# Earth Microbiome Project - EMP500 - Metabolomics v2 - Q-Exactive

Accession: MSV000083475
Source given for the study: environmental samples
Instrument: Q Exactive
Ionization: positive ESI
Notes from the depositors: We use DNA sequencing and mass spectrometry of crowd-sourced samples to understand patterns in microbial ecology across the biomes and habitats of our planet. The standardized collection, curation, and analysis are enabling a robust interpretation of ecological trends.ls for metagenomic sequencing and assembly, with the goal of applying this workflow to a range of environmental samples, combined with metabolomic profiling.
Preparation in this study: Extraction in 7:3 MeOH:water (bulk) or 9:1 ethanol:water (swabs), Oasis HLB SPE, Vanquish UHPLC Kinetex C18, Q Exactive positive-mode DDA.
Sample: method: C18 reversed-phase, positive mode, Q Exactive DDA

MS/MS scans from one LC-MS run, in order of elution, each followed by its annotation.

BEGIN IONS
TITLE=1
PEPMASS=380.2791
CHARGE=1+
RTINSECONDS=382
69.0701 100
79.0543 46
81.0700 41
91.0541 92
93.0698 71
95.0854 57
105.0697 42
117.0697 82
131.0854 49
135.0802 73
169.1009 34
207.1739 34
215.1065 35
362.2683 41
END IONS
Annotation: Composition C22H38NO4+; not identified further.
Peak formulas, by exact mass: 69.0701 C5H9+; 79.0543 C6H7+; 81.0700 C6H9+; 91.0541 C7H7+; 93.0698 C7H9+; 95.0854 C7H11+; 105.0697 C8H9+; 117.0697 C9H9+; 135.0802 C9H11O+; 169.1009 C13H13+; 207.1739 C14H23O+; 362.2683 C22H36NO3+ loss of H2O

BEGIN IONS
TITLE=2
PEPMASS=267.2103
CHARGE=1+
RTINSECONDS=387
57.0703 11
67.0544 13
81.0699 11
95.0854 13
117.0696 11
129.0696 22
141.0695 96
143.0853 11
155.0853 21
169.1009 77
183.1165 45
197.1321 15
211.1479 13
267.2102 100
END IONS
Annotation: Composition C20H27+; not identified further.
Peak formulas, by exact mass: 57.0703 C4H9+; 67.0544 C5H7+; 81.0699 C6H9+; 95.0854 C7H11+; 117.0696 C9H9+; 129.0696 C10H9+; 141.0695 C11H9+; 143.0853 C11H11+; 155.0853 C12H11+; 169.1009 C13H13+ loss of C7H14; 183.1165 C14H15+ loss of C6H12; 197.1321 C15H17+ loss of C5H10; 211.1479 C16H19+ loss of C4H8; 267.2102 C20H27+ precursor

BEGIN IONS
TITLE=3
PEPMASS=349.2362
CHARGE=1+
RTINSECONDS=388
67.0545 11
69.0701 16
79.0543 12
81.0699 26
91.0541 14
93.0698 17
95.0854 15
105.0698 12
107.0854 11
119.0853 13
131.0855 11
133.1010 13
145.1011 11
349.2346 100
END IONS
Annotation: Unassigned.

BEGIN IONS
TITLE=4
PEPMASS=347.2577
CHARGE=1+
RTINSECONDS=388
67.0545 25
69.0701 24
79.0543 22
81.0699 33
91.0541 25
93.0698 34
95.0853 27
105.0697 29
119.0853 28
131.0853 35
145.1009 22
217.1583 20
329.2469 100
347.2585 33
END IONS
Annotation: Composition C22H35O3+; not identified further.
Peak formulas, by exact mass: 67.0545 C5H7+; 69.0701 C5H9+; 79.0543 C6H7+; 81.0699 C6H9+; 91.0541 C7H7+; 93.0698 C7H9+; 95.0853 C7H11+; 105.0697 C8H9+; 119.0853 C9H11+; 145.1009 C11H13+; 217.1583 C15H21O+; 329.2469 C22H33O2+ loss of H2O; 347.2585 C22H35O3+ precursor

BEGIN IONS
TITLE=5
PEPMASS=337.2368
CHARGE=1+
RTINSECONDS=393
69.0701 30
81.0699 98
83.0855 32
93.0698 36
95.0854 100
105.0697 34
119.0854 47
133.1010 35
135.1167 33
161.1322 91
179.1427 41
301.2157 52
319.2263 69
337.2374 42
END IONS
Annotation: Composition C20H33O4+; not identified further.
Peak formulas, by exact mass: 69.0701 C5H9+; 81.0699 C6H9+; 83.0855 C6H11+; 93.0698 C7H9+; 95.0854 C7H11+; 105.0697 C8H9+; 119.0854 C9H11+; 133.1010 C10H13+; 135.1167 C10H15+; 161.1322 C12H17+; 179.1427 C12H19O+; 301.2157 C20H29O2+ loss of 2 H2O; 319.2263 C20H31O3+ loss of H2O; 337.2374 C20H33O4+ precursor

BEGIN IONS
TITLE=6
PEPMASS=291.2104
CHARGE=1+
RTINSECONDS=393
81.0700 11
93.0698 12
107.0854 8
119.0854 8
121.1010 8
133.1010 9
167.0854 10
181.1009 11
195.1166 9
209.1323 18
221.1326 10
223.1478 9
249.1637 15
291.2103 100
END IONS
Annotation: Ion formula probably C22H27+.
Peak formulas, by exact mass: 81.0700 C6H9+; 93.0698 C7H9+; 107.0854 C8H11+; 119.0854 C9H11+; 121.1010 C9H13+; 133.1010 C10H13+; 167.0854 C13H11+; 181.1009 C14H13+; 195.1166 C15H15+ loss of C7H12; 209.1323 C16H17+ loss of C6H10; 221.1326 C17H17+ loss of C5H10; 223.1478 C17H19+ loss of C5H8; 249.1637 C19H21+ loss of C3H6; 291.2103 C22H27+ precursor

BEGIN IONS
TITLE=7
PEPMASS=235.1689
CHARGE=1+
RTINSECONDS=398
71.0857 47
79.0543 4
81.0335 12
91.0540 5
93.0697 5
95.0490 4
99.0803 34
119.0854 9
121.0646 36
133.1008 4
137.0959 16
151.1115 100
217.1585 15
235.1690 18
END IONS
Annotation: Composition C15H23O2+; not identified further.
Peak formulas, by exact mass: 71.0857 C5H11+; 79.0543 C6H7+; 81.0335 C5H5O+; 91.0540 C7H7+; 93.0697 C7H9+; 95.0490 C6H7O+; 99.0803 C6H11O+; 119.0854 C9H11+; 121.0646 C8H9O+; 133.1008 C10H13+; 137.0959 C9H13O+ loss of C6H10O; 151.1115 C10H15O+ loss of C5H8O; 217.1585 C15H21O+ loss of H2O; 235.1690 C15H23O2+ precursor

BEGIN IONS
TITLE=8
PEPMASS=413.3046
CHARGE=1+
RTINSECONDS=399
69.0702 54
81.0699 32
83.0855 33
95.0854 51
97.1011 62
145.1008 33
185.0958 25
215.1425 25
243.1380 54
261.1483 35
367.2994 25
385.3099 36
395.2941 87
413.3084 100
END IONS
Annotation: Unknown.

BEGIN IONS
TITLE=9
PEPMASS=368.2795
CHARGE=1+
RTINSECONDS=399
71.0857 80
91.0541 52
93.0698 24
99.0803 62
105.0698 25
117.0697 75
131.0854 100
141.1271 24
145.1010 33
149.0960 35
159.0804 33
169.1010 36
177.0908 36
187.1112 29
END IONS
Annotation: Composition C21H38NO4+; not identified further.
Peak formulas, by exact mass: 71.0857 C5H11+; 91.0541 C7H7+; 93.0698 C7H9+; 99.0803 C6H11O+; 105.0698 C8H9+; 117.0697 C9H9+; 141.1271 C9H17O+; 145.1010 C11H13+; 149.0960 C10H13O+; 159.0804 C11H11O+; 169.1010 C13H13+; 177.0908 C11H13O2+; 187.1112 C13H15O+

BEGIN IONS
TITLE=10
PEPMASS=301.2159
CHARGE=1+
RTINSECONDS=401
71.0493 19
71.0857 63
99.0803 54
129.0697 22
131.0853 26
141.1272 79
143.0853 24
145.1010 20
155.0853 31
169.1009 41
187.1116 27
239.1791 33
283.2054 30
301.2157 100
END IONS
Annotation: Composition C20H29O2+; not identified further.
Peak formulas, by exact mass: 71.0493 C4H7O+; 71.0857 C5H11+; 99.0803 C6H11O+; 129.0697 C10H9+; 141.1272 C9H17O+; 143.0853 C11H11+; 145.1010 C11H13+; 155.0853 C12H11+; 169.1009 C13H13+; 187.1116 C13H15O+; 239.1791 C18H23+ loss of C2H6O2; 283.2054 C20H27O+ loss of H2O; 301.2157 C20H29O2+ precursor

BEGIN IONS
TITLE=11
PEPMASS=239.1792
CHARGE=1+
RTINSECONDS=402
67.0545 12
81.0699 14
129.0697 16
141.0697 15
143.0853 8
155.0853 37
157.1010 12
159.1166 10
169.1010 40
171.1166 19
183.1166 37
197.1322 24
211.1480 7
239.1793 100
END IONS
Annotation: Composition C18H23+; not identified further.
Peak formulas, by exact mass: 67.0545 C5H7+; 81.0699 C6H9+; 129.0697 C10H9+; 141.0697 C11H9+ loss of C7H14; 143.0853 C11H11+ loss of C7H12; 155.0853 C12H11+ loss of C6H12; 157.1010 C12H13+ loss of C6H10; 159.1166 C12H15+ loss of C6H8; 169.1010 C13H13+ loss of C5H10; 171.1166 C13H15+ loss of C5H8; 183.1166 C14H15+ loss of C4H8; 197.1322 C15H17+ loss of C3H6; 211.1480 C16H19+ loss of C2H4; 239.1793 C18H23+ precursor

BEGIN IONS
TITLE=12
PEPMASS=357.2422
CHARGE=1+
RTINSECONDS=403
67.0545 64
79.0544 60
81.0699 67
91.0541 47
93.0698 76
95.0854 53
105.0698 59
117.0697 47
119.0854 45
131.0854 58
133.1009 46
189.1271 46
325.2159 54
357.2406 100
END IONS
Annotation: Composition C23H33O3+; not identified further.
Peak formulas, by exact mass: 67.0545 C5H7+; 79.0544 C6H7+; 81.0699 C6H9+; 91.0541 C7H7+; 93.0698 C7H9+; 95.0854 C7H11+; 105.0698 C8H9+; 117.0697 C9H9+; 119.0854 C9H11+; 133.1009 C10H13+; 189.1271 C13H17O+; 325.2159 C22H29O2+ loss of CH4O; 357.2406 C23H33O3+ precursor

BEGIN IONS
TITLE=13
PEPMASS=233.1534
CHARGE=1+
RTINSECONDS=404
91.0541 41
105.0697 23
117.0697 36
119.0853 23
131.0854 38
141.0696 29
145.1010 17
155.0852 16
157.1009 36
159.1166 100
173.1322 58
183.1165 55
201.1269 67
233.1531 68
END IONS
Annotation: Composition C15H21O2+; not identified further.
Peak formulas, by exact mass: 91.0541 C7H7+; 105.0697 C8H9+; 117.0697 C9H9+; 119.0853 C9H11+; 145.1010 C11H13+ loss of C4H8O2; 155.0852 C12H11+ loss of C3H10O2; 157.1009 C12H13+ loss of C3H8O2; 159.1166 C12H15+ loss of C3H6O2; 173.1322 C13H17+ loss of C2H4O2; 183.1165 C14H15+ loss of CH6O2; 201.1269 C14H17O+ loss of CH4O; 233.1531 C15H21O2+ precursor

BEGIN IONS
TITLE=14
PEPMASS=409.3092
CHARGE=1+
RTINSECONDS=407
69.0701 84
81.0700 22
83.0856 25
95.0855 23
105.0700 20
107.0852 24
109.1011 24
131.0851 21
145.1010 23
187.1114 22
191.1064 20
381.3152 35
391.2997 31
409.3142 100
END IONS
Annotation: Not annotated.

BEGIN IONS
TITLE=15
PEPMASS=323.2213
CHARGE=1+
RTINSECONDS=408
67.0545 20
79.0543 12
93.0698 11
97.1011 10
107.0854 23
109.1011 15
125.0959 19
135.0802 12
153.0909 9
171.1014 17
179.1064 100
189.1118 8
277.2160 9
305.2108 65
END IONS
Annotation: Level 3: related to FA 18:4;O, with +CH2O (+30.0106 Da). Ion C19H31O4+, neutral C19H30O4. Treat the relationship as a lead only.
Peak formulas, by exact mass: 67.0545 C5H7+; 79.0543 C6H7+; 93.0698 C7H9+; 97.1011 C7H13+; 107.0854 C8H11+; 109.1011 C8H13+; 125.0959 C8H13O+; 135.0802 C9H11O+; 153.0909 C9H13O2+; 179.1064 C11H15O2+; 305.2108 C19H29O3+ loss of H2O

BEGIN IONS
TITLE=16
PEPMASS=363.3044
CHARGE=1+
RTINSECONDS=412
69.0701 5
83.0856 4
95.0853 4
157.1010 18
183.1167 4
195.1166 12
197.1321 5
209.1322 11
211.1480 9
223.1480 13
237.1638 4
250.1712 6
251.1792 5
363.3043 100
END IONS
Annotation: Composition C27H39+; not identified further.
Peak formulas, by exact mass: 69.0701 C5H9+; 83.0856 C6H11+; 95.0853 C7H11+; 157.1010 C12H13+; 183.1167 C14H15+; 195.1166 C15H15+; 197.1321 C15H17+; 209.1322 C16H17+; 211.1480 C16H19+; 223.1480 C17H19+; 237.1638 C18H21+; 250.1712 C19H22+•; 251.1792 C19H23+; 363.3043 C27H39+ precursor

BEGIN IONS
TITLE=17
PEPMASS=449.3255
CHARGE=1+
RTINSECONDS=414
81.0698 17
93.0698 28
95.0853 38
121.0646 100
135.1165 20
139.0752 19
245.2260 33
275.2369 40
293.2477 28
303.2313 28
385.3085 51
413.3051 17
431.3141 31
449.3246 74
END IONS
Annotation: Composition C27H45O5+; not identified further.
Peak formulas, by exact mass: 81.0698 C6H9+; 93.0698 C7H9+; 95.0853 C7H11+; 121.0646 C8H9O+; 135.1165 C10H15+; 139.0752 C8H11O2+; 245.2260 C18H29+; 275.2369 C19H31O+; 293.2477 C19H33O2+; 303.2313 C20H31O2+; 385.3085 C26H41O2+ loss of CH2O2 + H2O; 413.3051 C27H41O3+ loss of 2 H2O; 431.3141 C27H43O4+ loss of H2O; 449.3246 C27H45O5+ precursor

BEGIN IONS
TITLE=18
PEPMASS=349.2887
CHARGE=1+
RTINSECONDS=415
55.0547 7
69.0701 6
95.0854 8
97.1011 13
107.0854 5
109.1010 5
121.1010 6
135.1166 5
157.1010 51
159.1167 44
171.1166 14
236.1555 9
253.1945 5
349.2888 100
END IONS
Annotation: Ion formula probably C26H37+. Possibly formed in the source.
Peak formulas, by exact mass: 55.0547 C4H7+; 69.0701 C5H9+; 95.0854 C7H11+; 97.1011 C7H13+; 107.0854 C8H11+; 109.1010 C8H13+; 121.1010 C9H13+; 135.1166 C10H15+; 157.1010 C12H13+; 159.1167 C12H15+; 171.1166 C13H15+; 236.1555 C18H20+•; 253.1945 C19H25+ loss of C7H12; 349.2888 C26H37+ precursor

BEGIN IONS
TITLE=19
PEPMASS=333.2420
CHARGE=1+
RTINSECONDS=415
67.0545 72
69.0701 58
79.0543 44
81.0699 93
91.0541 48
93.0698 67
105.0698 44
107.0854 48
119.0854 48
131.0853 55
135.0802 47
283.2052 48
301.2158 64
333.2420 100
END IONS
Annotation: Composition C21H33O3+; not identified further.
Peak formulas, by exact mass: 67.0545 C5H7+; 69.0701 C5H9+; 79.0543 C6H7+; 81.0699 C6H9+; 91.0541 C7H7+; 93.0698 C7H9+; 105.0698 C8H9+; 107.0854 C8H11+; 119.0854 C9H11+; 135.0802 C9H11O+; 283.2052 C20H27O+ loss of CH6O2; 301.2158 C20H29O2+ loss of CH4O; 333.2420 C21H33O3+ precursor

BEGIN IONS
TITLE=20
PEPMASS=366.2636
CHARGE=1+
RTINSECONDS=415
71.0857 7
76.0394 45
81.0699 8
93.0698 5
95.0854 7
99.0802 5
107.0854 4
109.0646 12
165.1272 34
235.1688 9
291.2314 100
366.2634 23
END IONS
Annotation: Composition C21H36NO4+; not identified further. Class: Carboxylic acids and derivatives.
Peak formulas, by exact mass: 71.0857 C5H11+; 76.0394 C2H6NO2+; 81.0699 C6H9+; 93.0698 C7H9+; 95.0854 C7H11+; 99.0802 C6H11O+; 107.0854 C8H11+; 109.0646 C7H9O+; 165.1272 C11H17O+; 235.1688 C15H23O2+; 291.2314 C19H31O2+ loss of C2H5NO2; 366.2634 C21H36NO4+ precursor

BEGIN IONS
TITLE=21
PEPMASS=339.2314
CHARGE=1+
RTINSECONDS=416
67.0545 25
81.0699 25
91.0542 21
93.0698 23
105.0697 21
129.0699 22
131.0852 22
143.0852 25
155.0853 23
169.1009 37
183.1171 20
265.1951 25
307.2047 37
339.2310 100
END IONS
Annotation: Composition C23H31O2+; not identified further.
Peak formulas, by exact mass: 67.0545 C5H7+; 81.0699 C6H9+; 91.0542 C7H7+; 93.0698 C7H9+; 105.0697 C8H9+; 129.0699 C10H9+; 143.0852 C11H11+; 155.0853 C12H11+; 169.1009 C13H13+; 183.1171 C14H15+; 265.1951 C20H25+ loss of C3H6O2; 307.2047 C22H27O+ loss of CH4O; 339.2310 C23H31O2+ precursor

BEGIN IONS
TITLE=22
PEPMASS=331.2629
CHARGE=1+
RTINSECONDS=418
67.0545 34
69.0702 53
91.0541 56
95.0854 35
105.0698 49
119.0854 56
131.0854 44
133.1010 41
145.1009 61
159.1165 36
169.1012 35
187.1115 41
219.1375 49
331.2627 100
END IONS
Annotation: Composition C22H35O2+; not identified further.
Peak formulas, by exact mass: 67.0545 C5H7+; 69.0702 C5H9+; 91.0541 C7H7+; 95.0854 C7H11+; 105.0698 C8H9+; 119.0854 C9H11+; 133.1010 C10H13+; 145.1009 C11H13+; 159.1165 C12H15+; 169.1012 C13H13+; 187.1115 C13H15O+; 219.1375 C14H19O2+; 331.2627 C22H35O2+ precursor

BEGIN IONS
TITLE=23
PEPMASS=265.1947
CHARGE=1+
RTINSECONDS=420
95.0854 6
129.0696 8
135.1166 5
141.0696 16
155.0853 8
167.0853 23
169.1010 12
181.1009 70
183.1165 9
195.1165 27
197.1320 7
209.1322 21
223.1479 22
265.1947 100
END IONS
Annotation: Composition C20H25+; not identified further.
Peak formulas, by exact mass: 95.0854 C7H11+; 129.0696 C10H9+; 135.1166 C10H15+; 141.0696 C11H9+; 155.0853 C12H11+; 167.0853 C13H11+ loss of C7H14; 169.1010 C13H13+ loss of C7H12; 181.1009 C14H13+ loss of C6H12; 183.1165 C14H15+ loss of C6H10; 195.1165 C15H15+ loss of C5H10; 197.1320 C15H17+ loss of C5H8; 209.1322 C16H17+ loss of C4H8; 223.1479 C17H19+ loss of C3H6; 265.1947 C20H25+ precursor

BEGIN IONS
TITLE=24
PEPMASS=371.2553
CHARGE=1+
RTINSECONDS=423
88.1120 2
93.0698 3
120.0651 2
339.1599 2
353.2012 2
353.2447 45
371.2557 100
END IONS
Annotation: Composition C22H36NaO3+; not identified further. This ion alone may not settle the call.
Peak formulas, by exact mass: 93.0698 C7H9+; 353.2447 C22H34NaO2+ loss of H2O; 371.2557 C22H36NaO3+ precursor

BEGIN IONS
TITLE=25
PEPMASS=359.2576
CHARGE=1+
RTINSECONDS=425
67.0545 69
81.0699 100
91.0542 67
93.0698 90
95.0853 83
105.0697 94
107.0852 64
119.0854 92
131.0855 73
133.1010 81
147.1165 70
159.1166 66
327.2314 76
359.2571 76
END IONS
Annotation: Composition C23H35O3+; not identified further.
Peak formulas, by exact mass: 67.0545 C5H7+; 81.0699 C6H9+; 91.0542 C7H7+; 93.0698 C7H9+; 95.0853 C7H11+; 105.0697 C8H9+; 107.0852 C8H11+; 119.0854 C9H11+; 133.1010 C10H13+; 147.1165 C11H15+; 159.1166 C12H15+; 327.2314 C22H31O2+ loss of CH4O; 359.2571 C23H35O3+ precursor

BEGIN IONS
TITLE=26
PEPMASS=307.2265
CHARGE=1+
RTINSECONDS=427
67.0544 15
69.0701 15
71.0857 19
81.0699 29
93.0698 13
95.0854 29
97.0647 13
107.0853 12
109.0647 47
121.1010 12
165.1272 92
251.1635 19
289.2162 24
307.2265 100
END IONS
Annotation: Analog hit: FA 18:3;O2 | [M+H-H2O]+ | delta +14.0157 | +CH2. Ion formula C19H31O3+. Treat the relationship as a lead only.
Peak formulas, by exact mass: 67.0544 C5H7+; 69.0701 C5H9+; 71.0857 C5H11+; 81.0699 C6H9+; 93.0698 C7H9+; 95.0854 C7H11+; 97.0647 C6H9O+; 107.0853 C8H11+; 109.0647 C7H9O+; 121.1010 C9H13+; 165.1272 C11H17O+; 289.2162 C19H29O2+ loss of H2O; 307.2265 C19H31O3+ precursor

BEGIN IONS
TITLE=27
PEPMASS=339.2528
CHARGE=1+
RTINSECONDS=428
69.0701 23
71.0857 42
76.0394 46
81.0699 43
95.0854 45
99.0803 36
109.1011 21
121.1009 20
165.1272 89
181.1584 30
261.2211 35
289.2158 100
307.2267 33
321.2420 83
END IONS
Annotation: Likely formula C20H34O4 ([M+H]+, ion C20H35O4+).
Peak formulas, by exact mass: 69.0701 C5H9+; 71.0857 C5H11+; 81.0699 C6H9+; 95.0854 C7H11+; 99.0803 C6H11O+; 109.1011 C8H13+; 121.1009 C9H13+; 165.1272 C11H17O+; 181.1584 C12H21O+; 261.2211 C18H29O+ loss of C2H6O3; 289.2158 C19H29O2+ loss of CH6O2; 307.2267 C19H31O3+ loss of CH4O; 321.2420 C20H33O3+ loss of H2O

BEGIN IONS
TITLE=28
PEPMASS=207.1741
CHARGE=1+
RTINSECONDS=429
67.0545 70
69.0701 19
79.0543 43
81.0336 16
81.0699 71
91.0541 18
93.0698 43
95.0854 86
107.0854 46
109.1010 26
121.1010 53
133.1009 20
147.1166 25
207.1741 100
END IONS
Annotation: Composition C14H23O+; not identified further.
Peak formulas, by exact mass: 67.0545 C5H7+; 69.0701 C5H9+; 79.0543 C6H7+; 81.0336 C5H5O+; 81.0699 C6H9+; 91.0541 C7H7+; 93.0698 C7H9+; 95.0854 C7H11+; 107.0854 C8H11+; 109.1010 C8H13+ loss of C6H10O; 121.1010 C9H13+ loss of C5H10O; 133.1009 C10H13+ loss of C4H10O; 147.1166 C11H15+ loss of C3H8O; 207.1741 C14H23O+ precursor

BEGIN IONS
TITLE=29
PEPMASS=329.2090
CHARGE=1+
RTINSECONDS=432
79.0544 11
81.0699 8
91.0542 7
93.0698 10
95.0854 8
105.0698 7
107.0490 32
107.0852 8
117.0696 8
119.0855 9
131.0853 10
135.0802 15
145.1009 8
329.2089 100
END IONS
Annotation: Composition C21H29O3+; not identified further.
Peak formulas, by exact mass: 79.0544 C6H7+; 81.0699 C6H9+; 91.0542 C7H7+; 93.0698 C7H9+; 95.0854 C7H11+; 105.0698 C8H9+; 107.0490 C7H7O+; 107.0852 C8H11+; 117.0696 C9H9+; 119.0855 C9H11+; 135.0802 C9H11O+; 145.1009 C11H13+; 329.2089 C21H29O3+ precursor

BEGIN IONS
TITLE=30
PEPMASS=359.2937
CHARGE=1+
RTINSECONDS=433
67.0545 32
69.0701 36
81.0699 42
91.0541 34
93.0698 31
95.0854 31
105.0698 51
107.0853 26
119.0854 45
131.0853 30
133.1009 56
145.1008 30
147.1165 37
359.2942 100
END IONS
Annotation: Composition C24H39O2+; not identified further.
Peak formulas, by exact mass: 67.0545 C5H7+; 69.0701 C5H9+; 81.0699 C6H9+; 91.0541 C7H7+; 93.0698 C7H9+; 95.0854 C7H11+; 105.0698 C8H9+; 107.0853 C8H11+; 119.0854 C9H11+; 133.1009 C10H13+; 145.1008 C11H13+; 147.1165 C11H15+; 359.2942 C24H39O2+ precursor

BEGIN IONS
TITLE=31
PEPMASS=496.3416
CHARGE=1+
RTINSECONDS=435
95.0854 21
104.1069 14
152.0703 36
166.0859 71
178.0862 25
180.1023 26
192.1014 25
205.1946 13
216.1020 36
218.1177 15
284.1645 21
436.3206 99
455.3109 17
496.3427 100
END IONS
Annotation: Composition C31H46NO4+; not identified further.
Peak formulas, by exact mass: 95.0854 C7H11+; 104.1069 C5H14NO+; 152.0703 C8H10NO2+; 166.0859 C9H12NO2+; 178.0862 C10H12NO2+; 180.1023 C10H14NO2+; 192.1014 C11H14NO2+; 205.1946 C15H25+; 216.1020 C13H14NO2+; 218.1177 C13H16NO2+; 284.1645 C18H22NO2+; 436.3206 C29H42NO2+ loss of C2H4O2; 496.3427 C31H46NO4+ precursor

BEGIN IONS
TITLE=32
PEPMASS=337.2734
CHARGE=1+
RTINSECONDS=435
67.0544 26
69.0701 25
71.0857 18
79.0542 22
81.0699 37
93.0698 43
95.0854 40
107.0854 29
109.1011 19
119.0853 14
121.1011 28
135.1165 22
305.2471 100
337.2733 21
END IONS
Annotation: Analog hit: FA 18:1;O methyl ester | [M+H-H2O]+ | delta +42.0106 | +C2H2O. Ion formula C21H37O3+. Likely change: an acetyl group added. The scaffold is a hypothesis.
Peak formulas, by exact mass: 67.0544 C5H7+; 69.0701 C5H9+; 71.0857 C5H11+; 79.0542 C6H7+; 81.0699 C6H9+; 93.0698 C7H9+; 95.0854 C7H11+; 107.0854 C8H11+; 109.1011 C8H13+; 119.0853 C9H11+; 121.1011 C9H13+; 135.1165 C10H15+; 305.2471 C20H33O2+ loss of CH4O; 337.2733 C21H37O3+ precursor

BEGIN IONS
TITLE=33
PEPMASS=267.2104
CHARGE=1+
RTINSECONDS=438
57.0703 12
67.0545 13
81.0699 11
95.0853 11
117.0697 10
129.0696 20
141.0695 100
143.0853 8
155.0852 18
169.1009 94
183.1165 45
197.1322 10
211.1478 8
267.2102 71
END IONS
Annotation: Composition C20H27+; not identified further.
Peak formulas, by exact mass: 57.0703 C4H9+; 67.0545 C5H7+; 81.0699 C6H9+; 95.0853 C7H11+; 117.0697 C9H9+; 129.0696 C10H9+; 141.0695 C11H9+; 143.0853 C11H11+; 155.0852 C12H11+; 169.1009 C13H13+ loss of C7H14; 183.1165 C14H15+ loss of C6H12; 197.1322 C15H17+ loss of C5H10; 211.1478 C16H19+ loss of C4H8; 267.2102 C20H27+ precursor
